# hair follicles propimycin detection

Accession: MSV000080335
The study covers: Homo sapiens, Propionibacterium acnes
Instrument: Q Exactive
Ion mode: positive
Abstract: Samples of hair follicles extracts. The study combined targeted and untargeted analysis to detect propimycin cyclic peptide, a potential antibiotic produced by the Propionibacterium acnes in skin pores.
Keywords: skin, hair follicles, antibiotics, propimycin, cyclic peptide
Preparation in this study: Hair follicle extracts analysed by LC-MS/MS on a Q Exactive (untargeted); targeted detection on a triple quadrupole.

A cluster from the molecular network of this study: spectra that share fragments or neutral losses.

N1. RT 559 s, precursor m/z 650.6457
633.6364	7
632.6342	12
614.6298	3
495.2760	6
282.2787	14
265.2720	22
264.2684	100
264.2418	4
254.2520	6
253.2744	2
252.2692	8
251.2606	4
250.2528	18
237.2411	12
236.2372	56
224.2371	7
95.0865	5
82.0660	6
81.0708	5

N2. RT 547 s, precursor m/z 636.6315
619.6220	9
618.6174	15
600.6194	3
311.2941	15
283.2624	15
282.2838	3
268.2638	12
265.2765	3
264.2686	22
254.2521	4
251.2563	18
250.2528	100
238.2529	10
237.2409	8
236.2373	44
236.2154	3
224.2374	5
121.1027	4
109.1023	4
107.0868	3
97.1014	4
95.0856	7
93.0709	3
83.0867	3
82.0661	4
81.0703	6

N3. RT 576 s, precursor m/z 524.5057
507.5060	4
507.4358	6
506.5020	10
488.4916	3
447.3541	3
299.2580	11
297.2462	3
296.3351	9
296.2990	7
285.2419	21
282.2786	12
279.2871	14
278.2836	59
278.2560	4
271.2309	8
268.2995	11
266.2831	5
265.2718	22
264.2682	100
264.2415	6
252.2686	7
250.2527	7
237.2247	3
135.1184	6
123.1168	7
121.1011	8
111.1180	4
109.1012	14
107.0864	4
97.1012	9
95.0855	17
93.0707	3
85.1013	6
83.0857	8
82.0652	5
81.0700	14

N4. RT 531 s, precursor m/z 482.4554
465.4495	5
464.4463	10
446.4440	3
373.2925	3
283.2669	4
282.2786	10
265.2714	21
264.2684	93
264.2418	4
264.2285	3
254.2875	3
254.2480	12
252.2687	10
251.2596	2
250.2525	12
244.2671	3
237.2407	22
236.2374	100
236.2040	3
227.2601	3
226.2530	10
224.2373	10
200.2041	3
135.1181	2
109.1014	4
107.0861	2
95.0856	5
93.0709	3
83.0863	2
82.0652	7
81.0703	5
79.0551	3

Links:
N4 to N1: +168.1903, +C12H24
N4 to N3: +42.0503, +C3H6
N2 to N1: +14.0142, +CH2

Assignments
N4: Lipid: Cer 30:1;O2 (C30H59NO3, [M+H]+).
N1: ceramide; Cer 42:1;O2; C42H83NO3; [M+H]+.
N3: [M+H]+ of Cer 33:1;O2, C33H65NO3 (rule-based lipid annotation).
N2: C41H82NO3+; most likely C41H81NO3 as [M+H]+. No structure assigned. Class: Sphingolipids.
